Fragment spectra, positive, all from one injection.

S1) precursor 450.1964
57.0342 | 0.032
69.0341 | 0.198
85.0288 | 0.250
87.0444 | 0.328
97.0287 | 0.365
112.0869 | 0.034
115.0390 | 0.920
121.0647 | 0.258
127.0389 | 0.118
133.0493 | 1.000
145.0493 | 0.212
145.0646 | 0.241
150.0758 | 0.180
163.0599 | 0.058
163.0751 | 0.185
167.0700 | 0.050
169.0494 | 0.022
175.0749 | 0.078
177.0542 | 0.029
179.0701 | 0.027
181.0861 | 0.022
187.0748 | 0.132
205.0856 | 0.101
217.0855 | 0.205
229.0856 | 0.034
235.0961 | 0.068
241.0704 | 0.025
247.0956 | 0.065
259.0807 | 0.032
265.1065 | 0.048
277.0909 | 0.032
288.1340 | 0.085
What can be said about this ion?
Assigned ions: 133.0493 C5H9O4+, 115.0390 C5H7O3+, 97.0287 C5H5O2+, 87.0444 C4H7O2+. Neutral formula C19H28O11 ([M+NH4]+); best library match osmanthuside H, SMILES C1(OCC2OC(OCCc3ccc(O)cc3)C(O)C(O)C2O)OCC(O)(CO)C1O. The isomer Darendoside A (OCC1OC(OCCc2ccc(O)cc2)C(OC2OCC(O)(CO)C2O)C(O)C1O) fits about as well. Class: Organic oxygen compounds / Organooxygen compounds. Elutes at 3.4 min.

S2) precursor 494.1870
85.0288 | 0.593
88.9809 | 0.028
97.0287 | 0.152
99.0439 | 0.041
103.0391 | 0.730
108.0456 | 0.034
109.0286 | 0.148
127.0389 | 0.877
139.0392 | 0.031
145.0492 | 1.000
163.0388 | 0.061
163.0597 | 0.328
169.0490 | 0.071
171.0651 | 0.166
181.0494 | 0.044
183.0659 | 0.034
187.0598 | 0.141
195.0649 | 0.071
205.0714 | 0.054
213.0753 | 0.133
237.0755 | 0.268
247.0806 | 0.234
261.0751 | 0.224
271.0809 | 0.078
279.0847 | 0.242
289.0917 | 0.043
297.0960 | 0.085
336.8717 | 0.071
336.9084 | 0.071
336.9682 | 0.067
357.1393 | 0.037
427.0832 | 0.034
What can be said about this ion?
Fragment formulas: 145.0492 C6H9O4+, 127.0389 C6H7O3+, 103.0391 C4H7O3+, 85.0288 C4H5O2+. Ion C20H32NO13+, likely [M+NH4]+ of C20H28O13; structure open. Likely class: Saccharolipids. Estimated probability 0.99. Elutes at 3.6 min.

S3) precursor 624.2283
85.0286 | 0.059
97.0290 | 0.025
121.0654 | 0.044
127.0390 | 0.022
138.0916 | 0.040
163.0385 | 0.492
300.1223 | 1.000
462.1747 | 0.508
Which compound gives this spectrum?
Fragment formulas: 462.1747 C23H28NO9+, 300.1223 C17H18NO4+, 163.0385 C9H7O3+, 85.0286 C4H5O2+. Ion C29H38NO14+, likely [M+H]+ of C29H37NO14; structure open. Likely class: Organooxygen compounds. Estimated probability 0.99. Elutes at 3.9 min.
Possible structures for C29H37NO14 [M+H]+ (probability): O=C(C=Cc1ccc(OC2OC(CO)C(O)C(O)C2O)c(O)c1)NCCc1ccc(OC2OC(CO)C(O)C(O)C2O)cc1 (in silico) 0.07; O=C(C=Cc1ccc(OC2OC(CO)C(O)C(O)C2O)c(OC2OC(CO)C(O)C(O)C2O)c1)NCCc1ccc(O)cc1 (in silico) 0.03; not listed 0.90

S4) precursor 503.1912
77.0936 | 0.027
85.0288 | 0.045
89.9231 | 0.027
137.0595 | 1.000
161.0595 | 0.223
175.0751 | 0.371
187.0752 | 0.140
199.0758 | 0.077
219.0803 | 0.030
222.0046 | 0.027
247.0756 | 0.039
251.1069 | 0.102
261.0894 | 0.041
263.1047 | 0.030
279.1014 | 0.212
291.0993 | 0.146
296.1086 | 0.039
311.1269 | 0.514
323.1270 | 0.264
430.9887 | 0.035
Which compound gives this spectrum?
Fragment formulas: 311.1269 C19H19O4+, 175.0751 C11H11O2+, 137.0595 C8H9O2+. Composition C26H31O10+; not identified further. Estimated probability 1.00. Elutes at 4.0 min.

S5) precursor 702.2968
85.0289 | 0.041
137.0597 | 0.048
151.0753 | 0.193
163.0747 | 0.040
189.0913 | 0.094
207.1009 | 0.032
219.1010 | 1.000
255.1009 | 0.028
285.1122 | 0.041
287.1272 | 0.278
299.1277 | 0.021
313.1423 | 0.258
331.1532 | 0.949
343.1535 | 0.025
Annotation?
Peaks explained: 331.1532 C19H23O5+, 287.1272 C17H19O4+, 219.1010 C13H15O3+. Ion C32H48NO16+, likely [M+NH4]+ of C32H44O16; structure open. Likely class: 2-arylbenzofuran flavonoids. Estimated probability 0.97. Elutes at 4.0 min.

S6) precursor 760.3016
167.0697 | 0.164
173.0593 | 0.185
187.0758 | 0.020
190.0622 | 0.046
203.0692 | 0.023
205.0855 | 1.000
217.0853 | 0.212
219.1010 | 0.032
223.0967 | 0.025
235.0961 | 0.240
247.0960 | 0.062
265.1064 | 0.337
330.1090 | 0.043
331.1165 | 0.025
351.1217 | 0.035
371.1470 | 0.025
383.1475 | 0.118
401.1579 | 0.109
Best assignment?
Fragments: 265.1064 C14H17O5+, 235.0961 C13H15O4+, 217.0853 C13H13O3+, 205.0855 C12H13O3+. Eleutheroside E, C34H46O18, [M+NH4]+, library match (level 2). SMILES C1(Oc2c(OC)cc(C3OCC4C(c5cc(OC)c(OC6OC(CO)C(O)C(O)C6O)c(OC)c5)OCC34)cc2OC)OC(CO)C(O)C(O)C1O Regioisomers cannot be ruled out by MS2. Belongs to Lignans, neolignans and related compounds / Lignan glycosides. Elutes at 4.1 min.

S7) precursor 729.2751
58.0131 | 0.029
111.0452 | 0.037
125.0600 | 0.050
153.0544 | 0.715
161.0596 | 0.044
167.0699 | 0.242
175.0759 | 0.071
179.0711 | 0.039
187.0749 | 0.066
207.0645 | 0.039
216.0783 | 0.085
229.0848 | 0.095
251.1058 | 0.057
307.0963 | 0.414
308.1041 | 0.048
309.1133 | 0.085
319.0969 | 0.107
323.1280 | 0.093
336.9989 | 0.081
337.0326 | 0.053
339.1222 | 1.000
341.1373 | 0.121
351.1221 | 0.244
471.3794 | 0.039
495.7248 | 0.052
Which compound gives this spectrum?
Fragments: 339.1222 C20H19O5+, 153.0544 C8H9O3+. Composition C37H45O15+; not identified further. Estimated probability 0.92. Elutes at 4.3 min.

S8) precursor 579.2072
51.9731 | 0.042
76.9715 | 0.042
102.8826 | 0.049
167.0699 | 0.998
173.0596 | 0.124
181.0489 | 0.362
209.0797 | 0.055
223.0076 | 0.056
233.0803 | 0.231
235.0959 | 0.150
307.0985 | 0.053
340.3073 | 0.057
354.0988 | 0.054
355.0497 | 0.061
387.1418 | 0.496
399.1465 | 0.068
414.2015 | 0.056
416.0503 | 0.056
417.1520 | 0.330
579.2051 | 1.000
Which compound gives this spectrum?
Composition C28H35O13+; not identified further. Likely class: Lignan glycosides. Estimated probability 1.00. Elutes at 4.4 min.
Possible structures for C28H36O14 [M+H-H2O]+ (probability): COc1cc(C2OCC3(OC4OC(CO)C(O)C(O)C4O)C(c4cc(OC)c(O)c(OC)c4)OCC23)cc(OC)c1O 0.15; not listed 0.85

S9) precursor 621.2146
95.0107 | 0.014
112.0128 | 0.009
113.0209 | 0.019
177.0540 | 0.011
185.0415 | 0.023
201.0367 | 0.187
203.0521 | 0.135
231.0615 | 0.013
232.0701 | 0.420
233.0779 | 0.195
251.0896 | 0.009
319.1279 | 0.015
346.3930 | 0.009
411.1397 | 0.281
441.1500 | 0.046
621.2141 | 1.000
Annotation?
Fragments: 411.1397 C21H24NaO7+, 233.0779 C11H14NaO4+, 201.0367 C6H10NaO6+. Ion C28H38NaO14+, likely [M+Na]+ of C28H38O14; structure open. Estimated probability 1.00. Elutes at 4.5 min.
Possible structures for C28H38O14 [M+Na]+ (probability): COc1cc(C(OC2OC(CO)C(O)C(O)C2O)C(CO)Oc2c(OC)cc(C=CCO)cc2OC)cc(OC)c1O 0.49; COc1cc(C(O)C(COC2OC(CO)C(O)C(O)C2O)Oc2c(OC)cc(CC=CO)cc2OC)cc(OC)c1O 0.10; COc1cc(C(O)C(COC2C(O)OC(CO)C(O)C2O)Oc2c(OC)cc(C=CCO)cc2OC)cc(OC)c1O 0.04; not listed 0.37

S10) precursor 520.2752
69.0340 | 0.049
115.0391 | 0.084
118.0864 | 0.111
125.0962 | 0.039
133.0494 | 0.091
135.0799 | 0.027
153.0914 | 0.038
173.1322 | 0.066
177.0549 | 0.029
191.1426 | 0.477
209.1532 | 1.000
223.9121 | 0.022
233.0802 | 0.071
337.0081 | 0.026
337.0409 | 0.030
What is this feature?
Assigned ions: 209.1532 C13H21O2+, 191.1426 C13H19O+. Composition C24H42NO11+; not identified further. Estimated probability 1.00. Elutes at 4.7 min.

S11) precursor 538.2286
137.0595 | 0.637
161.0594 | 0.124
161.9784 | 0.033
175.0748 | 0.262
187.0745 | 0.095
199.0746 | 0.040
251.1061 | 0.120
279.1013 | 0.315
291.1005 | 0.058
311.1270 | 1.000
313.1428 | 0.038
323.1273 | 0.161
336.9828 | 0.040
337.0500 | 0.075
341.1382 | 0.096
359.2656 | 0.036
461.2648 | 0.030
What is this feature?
Peaks explained: 311.1270 C19H19O4+, 279.1013 C18H15O3+, 251.1061 C17H15O2+, 175.0748 C11H11O2+, 161.0594 C10H9O2+, 137.0595 C8H9O2+. Formula C26H32O11, ion [M+NH4]+. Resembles Dehydrodiconiferyl alcohol 4-O-beta-D-glucopyranoside (OC1C(O)C(CO)OC(Oc2ccc(C3Oc4c(OC)cc(C=CCO)cc4C3CO)cc2OC)C1O) but not peak for peak; possibly an isomer. Belongs to 2-arylbenzofuran flavonoids. Elutes at 4.7 min.

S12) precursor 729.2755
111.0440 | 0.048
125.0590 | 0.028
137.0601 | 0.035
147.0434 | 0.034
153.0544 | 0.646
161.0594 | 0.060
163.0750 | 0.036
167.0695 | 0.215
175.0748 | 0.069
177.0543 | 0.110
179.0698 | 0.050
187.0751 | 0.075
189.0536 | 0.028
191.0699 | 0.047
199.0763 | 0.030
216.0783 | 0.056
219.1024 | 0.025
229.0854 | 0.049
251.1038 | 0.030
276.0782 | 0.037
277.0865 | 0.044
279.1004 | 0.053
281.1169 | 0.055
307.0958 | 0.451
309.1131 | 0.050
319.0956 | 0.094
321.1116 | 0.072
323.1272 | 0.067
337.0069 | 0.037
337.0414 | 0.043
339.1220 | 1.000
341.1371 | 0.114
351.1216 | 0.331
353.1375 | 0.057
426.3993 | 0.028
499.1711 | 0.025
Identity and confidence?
Assigned ions: 351.1216 C21H19O5+, 341.1371 C20H21O5+, 339.1220 C20H19O5+, 307.0958 C19H15O4+, 167.0695 C9H11O3+, 153.0544 C8H9O3+. Composition C37H45O15+; not identified further. Estimated probability 0.92. Elutes at 4.8 min.

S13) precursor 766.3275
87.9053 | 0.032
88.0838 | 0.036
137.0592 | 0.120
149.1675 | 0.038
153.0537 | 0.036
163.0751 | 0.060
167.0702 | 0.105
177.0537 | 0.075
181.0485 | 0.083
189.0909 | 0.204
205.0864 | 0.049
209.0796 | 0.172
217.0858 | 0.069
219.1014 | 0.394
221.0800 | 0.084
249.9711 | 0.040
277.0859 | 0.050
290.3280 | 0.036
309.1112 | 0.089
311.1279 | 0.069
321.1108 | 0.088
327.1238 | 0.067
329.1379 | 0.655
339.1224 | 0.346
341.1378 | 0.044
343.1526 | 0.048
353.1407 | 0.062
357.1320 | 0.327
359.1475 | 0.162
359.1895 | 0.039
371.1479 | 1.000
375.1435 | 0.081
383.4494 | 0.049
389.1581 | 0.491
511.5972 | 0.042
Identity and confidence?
Peaks explained: 389.1581 C21H25O7+, 371.1479 C21H23O6+, 329.1379 C19H21O5+, 219.1014 C13H15O3+. Ion C37H52NO16+, likely [M+NH4]+ of C37H48O16; structure open. Estimated probability 0.97. Elutes at 4.8 min.

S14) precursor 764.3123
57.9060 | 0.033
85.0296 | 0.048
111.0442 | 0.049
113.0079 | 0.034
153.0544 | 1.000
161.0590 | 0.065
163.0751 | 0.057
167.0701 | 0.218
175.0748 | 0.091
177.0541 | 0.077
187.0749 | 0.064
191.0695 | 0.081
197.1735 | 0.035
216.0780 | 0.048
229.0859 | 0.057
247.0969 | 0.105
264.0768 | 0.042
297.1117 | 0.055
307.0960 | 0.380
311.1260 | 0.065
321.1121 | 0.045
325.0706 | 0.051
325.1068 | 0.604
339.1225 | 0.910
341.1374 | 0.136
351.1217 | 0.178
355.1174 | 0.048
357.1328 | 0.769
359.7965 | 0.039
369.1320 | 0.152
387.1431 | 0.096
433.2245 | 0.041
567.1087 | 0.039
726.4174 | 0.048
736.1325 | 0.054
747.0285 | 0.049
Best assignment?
Main product ions: 357.1328 C20H21O6+, 339.1225 C20H19O5+, 325.1068 C19H17O5+, 307.0960 C19H15O4+, 167.0701 C9H11O3+, 153.0544 C8H9O3+. Ion C37H50NO16+, likely [M+NH4]+ of C37H46O16; structure open. Likely class: 2-arylbenzofuran flavonoids. Estimated probability 0.96. Elutes at 4.9 min.
Possible structures for C37H46O16 [M+NH4]+ (probability): COc1cc(C(O)C(CO)Oc2c(OC)cc(C3Oc4c(OC)cc(C=CCO)cc4C3COC3OC(CO)C(O)C(O)C3O)cc2OC)ccc1O 0.12; COc1cc(C(O)C(CO)Oc2c(OC)cc(C3Oc4c(OC)cc(C=CCO)cc4C3CO)cc2OC)ccc1OC1OC(CO)C(O)C(O)C1O (in silico) 0.03; not listed 0.85

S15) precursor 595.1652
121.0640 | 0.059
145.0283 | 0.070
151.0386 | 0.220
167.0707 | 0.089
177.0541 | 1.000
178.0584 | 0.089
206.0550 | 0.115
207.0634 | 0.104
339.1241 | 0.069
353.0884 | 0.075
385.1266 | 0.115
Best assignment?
Main product ions: 385.1266 C21H21O7+, 177.0541 C10H9O3+, 167.0707 C9H11O3+, 151.0386 C8H7O3+. Composition C27H31O15+; not identified further. Estimated probability 1.00. Elutes at 5.0 min.

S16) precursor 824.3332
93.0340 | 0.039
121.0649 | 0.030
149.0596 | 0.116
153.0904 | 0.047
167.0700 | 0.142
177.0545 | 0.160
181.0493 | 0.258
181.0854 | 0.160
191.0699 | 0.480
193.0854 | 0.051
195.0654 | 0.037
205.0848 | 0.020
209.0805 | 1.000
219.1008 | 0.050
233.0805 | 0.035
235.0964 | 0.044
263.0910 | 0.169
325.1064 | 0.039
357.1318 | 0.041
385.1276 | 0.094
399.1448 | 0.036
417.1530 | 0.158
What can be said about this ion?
Fragment formulas: 209.0805 C11H13O4+, 191.0699 C11H11O3+, 181.0493 C9H9O4+. Ion C39H54NO18+, likely [M+NH4]+ of C39H50O18; structure open. Likely class: Lignan glycosides. Estimated probability 0.98. Elutes at 5.1 min.
Possible structures for C39H50O18 [M+NH4]+ (probability): COc1cc(C2OCC3C(c4cc(OC)c(OC(CO)C(O)c5cc(OC)c(OC6OC(CO)C(O)C(O)C6O)c(OC)c5)c(OC)c4)OCC23)cc(OC)c1O 0.09; COc1cc(C(O)C(CO)Oc2c(OC)cc(C3OCC4C(c5cc(OC)c(OC6OC(CO)C(O)C(O)C6O)c(OC)c5)OCC34)cc2OC)cc(OC)c1O 0.07; not listed 0.84

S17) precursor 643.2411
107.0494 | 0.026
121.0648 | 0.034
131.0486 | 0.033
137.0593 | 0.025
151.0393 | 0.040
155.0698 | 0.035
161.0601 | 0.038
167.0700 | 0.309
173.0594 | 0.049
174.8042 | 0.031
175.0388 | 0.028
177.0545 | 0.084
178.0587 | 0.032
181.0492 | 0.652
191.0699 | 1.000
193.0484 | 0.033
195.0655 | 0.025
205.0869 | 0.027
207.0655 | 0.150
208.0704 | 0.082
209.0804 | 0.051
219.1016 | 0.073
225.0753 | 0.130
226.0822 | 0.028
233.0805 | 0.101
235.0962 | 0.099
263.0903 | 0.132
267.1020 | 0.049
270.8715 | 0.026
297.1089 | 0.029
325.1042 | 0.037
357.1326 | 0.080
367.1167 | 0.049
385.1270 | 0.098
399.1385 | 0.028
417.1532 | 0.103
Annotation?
Main product ions: 207.0655 C11H11O4+, 191.0699 C11H11O3+, 181.0492 C9H9O4+, 167.0700 C9H11O3+. HDPP-syringaresinol, C33H38O13, [M+H]+, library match (level 2). SMILES COc1cc(C(=O)C(CO)Oc2c(OC)cc(C3OCC4C(c5cc(OC)c(O)c(OC)c5)OCC34)cc2OC)cc(OC)c1O. Elutes at 5.2 min.

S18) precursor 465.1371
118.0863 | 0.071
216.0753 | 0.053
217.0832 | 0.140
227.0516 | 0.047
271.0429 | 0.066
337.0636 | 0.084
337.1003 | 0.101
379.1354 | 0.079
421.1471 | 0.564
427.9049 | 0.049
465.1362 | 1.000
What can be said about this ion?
Main product ions: 421.1471 C19H26NaO9+, 217.0832 C11H14NaO3+. Ion C20H26NaO11+, likely [M+Na]+ of C20H26O11; structure open. Estimated probability 0.94. Elutes at 5.4 min.
Possible structures for C20H26O11 [M+Na]+ (probability): CC=Cc1cc(OC)c(OC2OC(COC(=O)CC(=O)O)C(O)C(O)C2O)c(OC)c1 (in silico) 0.18; not listed 0.82

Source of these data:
Sample origin: Atriplex canescens
Acquired on: Orbitrap Fusion
Study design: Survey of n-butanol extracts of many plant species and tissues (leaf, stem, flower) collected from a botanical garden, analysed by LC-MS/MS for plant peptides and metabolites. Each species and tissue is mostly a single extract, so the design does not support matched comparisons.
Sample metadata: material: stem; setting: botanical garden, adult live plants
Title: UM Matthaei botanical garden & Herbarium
